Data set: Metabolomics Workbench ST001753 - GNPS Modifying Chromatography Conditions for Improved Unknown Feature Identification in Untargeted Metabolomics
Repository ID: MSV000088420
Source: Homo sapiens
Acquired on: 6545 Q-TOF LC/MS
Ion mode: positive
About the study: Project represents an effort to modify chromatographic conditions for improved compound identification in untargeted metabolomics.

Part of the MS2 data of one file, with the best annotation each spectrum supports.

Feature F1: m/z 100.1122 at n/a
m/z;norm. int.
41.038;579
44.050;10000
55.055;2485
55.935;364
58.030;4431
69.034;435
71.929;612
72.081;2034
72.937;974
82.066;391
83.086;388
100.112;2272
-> Ion C6H14N+, likely [M+H]+ of C6H13N; structure open. Confidence 0.97.
Chance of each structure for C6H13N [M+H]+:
  CC1CCCCN1, p=0.13
  Cyclohexylamine, NC1CCCCC1, p=0.06
  2,5-dimethylpyrrolidine, CC1CCC(C)N1, p=0.03
  not listed, p=0.78

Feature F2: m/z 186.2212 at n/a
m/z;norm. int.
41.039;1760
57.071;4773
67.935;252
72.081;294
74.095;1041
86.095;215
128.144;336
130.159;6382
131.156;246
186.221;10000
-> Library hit: Tributylamine; C12H27N; [M+H]+; CCCCN(CCCC)CCCC.

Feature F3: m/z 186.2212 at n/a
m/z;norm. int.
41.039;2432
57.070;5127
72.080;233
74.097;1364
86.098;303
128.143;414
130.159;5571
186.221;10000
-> The ion is C12H28N+. Confidence 1.00.

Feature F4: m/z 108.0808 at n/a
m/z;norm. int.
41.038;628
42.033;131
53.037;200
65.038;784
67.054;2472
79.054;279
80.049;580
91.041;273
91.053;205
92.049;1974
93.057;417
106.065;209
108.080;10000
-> Neutral formula C7H9N ([M+H]+); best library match 2,6-Dimethylpyridine, SMILES Cc1cccc(C)n1.

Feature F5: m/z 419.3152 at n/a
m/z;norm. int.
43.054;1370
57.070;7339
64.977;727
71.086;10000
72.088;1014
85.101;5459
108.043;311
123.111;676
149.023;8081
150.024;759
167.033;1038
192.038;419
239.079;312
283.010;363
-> Level 2: Bis(3,5,5-trimethylhexyl) phthalate | C26H42O4 | [M+H]+ | CC(CCOC(=O)c1ccccc1C(=O)OCCC(C)CC(C)(C)C)CC(C)(C)C Isomers are not excluded.

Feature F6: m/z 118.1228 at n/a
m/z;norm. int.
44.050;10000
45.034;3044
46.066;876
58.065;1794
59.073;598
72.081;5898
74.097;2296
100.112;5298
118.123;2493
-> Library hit: N,N-Diethylethanolamine; C6H15NO; [M+H]+; CCN(CC)CCO.

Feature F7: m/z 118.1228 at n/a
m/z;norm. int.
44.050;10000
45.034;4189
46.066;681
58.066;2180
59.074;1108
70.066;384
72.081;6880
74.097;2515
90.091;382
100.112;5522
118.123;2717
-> C6H15NO, seen as [M+H]+. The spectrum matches N,N-Diethylethanolamine, CCN(CC)CCO (MSI level 2).

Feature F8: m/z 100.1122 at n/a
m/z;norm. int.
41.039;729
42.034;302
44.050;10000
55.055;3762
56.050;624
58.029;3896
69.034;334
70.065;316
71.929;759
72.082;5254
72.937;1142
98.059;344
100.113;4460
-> Ion C6H14N+, likely [M+H]+ of C6H13N; structure open. Confidence 0.97.
Chance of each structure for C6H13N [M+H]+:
  CC1CCCCN1, p=0.13
  Cyclohexylamine, NC1CCCCC1, p=0.06
  2,5-dimethylpyrrolidine, CC1CCC(C)N1, p=0.03
  not listed, p=0.78

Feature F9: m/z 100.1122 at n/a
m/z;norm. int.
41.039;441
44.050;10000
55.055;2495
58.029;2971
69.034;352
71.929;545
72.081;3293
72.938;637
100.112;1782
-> Ion C6H14N+, likely [M+H]+ of C6H13N; structure open. Confidence 0.97.
Chance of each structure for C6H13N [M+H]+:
  CC1CCCCN1, p=0.13
  Cyclohexylamine, NC1CCCCC1, p=0.06
  2,5-dimethylpyrrolidine, CC1CCC(C)N1, p=0.03
  not listed, p=0.78

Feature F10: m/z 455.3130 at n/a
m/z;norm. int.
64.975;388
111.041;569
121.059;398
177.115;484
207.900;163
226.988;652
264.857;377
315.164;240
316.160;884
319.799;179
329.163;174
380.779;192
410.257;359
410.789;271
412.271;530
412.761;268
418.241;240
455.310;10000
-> No confident match or formula.

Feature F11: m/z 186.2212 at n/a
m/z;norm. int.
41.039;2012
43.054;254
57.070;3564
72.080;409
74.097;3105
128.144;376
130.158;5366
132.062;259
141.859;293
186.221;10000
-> The ion is C12H28N+. Confidence 1.00.

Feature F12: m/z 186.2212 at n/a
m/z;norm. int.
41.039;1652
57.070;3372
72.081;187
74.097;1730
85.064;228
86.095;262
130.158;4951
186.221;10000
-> Putatively Tributylamine (C12H27N, [M+H]+): CCCCN(CCCC)CCCC

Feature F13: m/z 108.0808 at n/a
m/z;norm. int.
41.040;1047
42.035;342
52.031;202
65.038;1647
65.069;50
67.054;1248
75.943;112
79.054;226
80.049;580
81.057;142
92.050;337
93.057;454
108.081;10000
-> Putatively 2,6-Dimethylpyridine (C7H9N, [M+H]+): Cc1cccc(C)n1

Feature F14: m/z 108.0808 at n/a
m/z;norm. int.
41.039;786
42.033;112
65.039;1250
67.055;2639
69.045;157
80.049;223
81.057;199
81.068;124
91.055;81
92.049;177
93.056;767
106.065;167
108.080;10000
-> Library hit: 2,6-Dimethylpyridine; C7H9N; [M+H]+; Cc1cccc(C)n1.

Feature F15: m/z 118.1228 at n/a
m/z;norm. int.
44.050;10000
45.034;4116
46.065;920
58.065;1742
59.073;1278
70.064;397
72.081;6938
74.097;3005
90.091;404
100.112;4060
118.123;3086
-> Putatively N,N-Diethylethanolamine (C6H15NO, [M+H]+): CCN(CC)CCO

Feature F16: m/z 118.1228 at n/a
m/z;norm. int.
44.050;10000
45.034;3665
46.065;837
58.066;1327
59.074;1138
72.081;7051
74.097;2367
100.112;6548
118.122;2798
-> [M+H]+ of N,N-Diethylethanolamine (C6H15NO); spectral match. CCN(CC)CCO

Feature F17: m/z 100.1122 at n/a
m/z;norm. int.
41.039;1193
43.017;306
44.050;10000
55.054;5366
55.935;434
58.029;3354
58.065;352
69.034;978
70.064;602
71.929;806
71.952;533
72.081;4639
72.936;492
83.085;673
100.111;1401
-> Ion C6H14N+, likely [M+H]+ of C6H13N; structure open. Confidence 0.97.
Chance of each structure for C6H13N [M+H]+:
  CC1CCCCN1, p=0.13
  Cyclohexylamine, NC1CCCCC1, p=0.06
  2,5-dimethylpyrrolidine, CC1CCC(C)N1, p=0.03
  not listed, p=0.78

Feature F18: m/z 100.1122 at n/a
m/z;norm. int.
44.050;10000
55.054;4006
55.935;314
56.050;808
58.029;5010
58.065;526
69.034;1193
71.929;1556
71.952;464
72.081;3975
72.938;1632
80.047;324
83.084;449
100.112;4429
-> Ion C6H14N+, likely [M+H]+ of C6H13N; structure open. Confidence 0.97.
Chance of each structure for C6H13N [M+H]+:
  CC1CCCCN1, p=0.13
  Cyclohexylamine, NC1CCCCC1, p=0.06
  2,5-dimethylpyrrolidine, CC1CCC(C)N1, p=0.03
  not listed, p=0.78

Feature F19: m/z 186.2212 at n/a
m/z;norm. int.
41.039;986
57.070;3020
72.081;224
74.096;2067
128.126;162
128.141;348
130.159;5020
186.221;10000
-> [M+H]+ of Tributylamine (C12H27N); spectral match. CCCCN(CCCC)CCCC

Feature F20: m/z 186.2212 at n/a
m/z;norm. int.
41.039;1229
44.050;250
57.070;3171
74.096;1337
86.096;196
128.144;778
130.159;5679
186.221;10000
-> [M+H]+, C12H27N, C(CC)CN(CCCC)CCCC, Tributylamine [level 2]

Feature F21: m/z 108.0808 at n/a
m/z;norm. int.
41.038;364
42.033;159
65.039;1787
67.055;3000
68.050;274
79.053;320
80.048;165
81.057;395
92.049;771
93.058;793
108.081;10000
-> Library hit: 2,6-Dimethylpyridine; C7H9N; [M+H]+; Cc1cccc(C)n1. Alternative with the same formula: 3,5-Dimethylpyridine (Cc1cncc(C)c1).

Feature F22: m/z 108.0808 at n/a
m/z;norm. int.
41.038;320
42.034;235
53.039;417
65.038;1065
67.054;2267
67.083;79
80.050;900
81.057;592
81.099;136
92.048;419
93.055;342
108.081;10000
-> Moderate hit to 2,6-Dimethylpyridine, Cc1cccc(C)n1; C7H9N as [M+H]+. The formula is firmer than the structure.

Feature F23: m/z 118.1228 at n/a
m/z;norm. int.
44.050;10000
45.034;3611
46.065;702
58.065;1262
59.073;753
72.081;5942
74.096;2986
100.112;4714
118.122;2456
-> Level 2: N,N-Diethylethanolamine | C6H15NO | [M+H]+ | CCN(CC)CCO

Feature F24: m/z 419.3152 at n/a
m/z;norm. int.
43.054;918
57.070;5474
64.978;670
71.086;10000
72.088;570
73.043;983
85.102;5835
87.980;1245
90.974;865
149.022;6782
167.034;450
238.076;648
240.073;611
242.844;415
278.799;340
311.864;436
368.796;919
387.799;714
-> Bis(3,5,5-trimethylhexyl) phthalate, C26H42O4, [M+H]+, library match (level 2). SMILES CC(CCOC(=O)c1ccccc1C(=O)OCCC(C)CC(C)(C)C)CC(C)(C)C The isomer Maxacalcitol (C=C1C(=CC=C2CCCC3(C)C2CCC3C(C)OCCC(C)(C)O)CC(O)CC1O) fits about as well.

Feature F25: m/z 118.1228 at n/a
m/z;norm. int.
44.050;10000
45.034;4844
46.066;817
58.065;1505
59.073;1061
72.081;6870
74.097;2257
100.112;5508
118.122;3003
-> Level 2: N,N-Diethylethanolamine | C6H15NO | [M+H]+ | CCN(CC)CCO

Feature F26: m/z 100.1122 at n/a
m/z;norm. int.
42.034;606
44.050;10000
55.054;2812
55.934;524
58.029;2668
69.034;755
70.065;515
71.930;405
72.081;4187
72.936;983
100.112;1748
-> Ion C6H14N+, likely [M+H]+ of C6H13N; structure open. Confidence 0.97.
Chance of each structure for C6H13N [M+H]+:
  CC1CCCCN1, p=0.13
  Cyclohexylamine, NC1CCCCC1, p=0.06
  2,5-dimethylpyrrolidine, CC1CCC(C)N1, p=0.03
  not listed, p=0.78

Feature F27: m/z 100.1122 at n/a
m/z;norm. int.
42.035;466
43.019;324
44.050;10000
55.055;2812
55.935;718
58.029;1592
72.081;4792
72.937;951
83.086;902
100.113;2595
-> The ion is C6H14N+. Confidence 1.00.

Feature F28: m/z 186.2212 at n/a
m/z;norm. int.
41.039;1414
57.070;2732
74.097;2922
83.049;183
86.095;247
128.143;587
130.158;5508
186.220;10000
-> Putatively Tributylamine (C12H27N, [M+H]+): C(CCC)N(CCCC)CCCC

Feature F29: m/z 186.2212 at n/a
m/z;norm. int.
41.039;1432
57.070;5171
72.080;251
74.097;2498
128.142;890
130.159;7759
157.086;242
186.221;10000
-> Putatively Tributylamine (C12H27N, [M+H]+): CCCCN(CCCC)CCCC
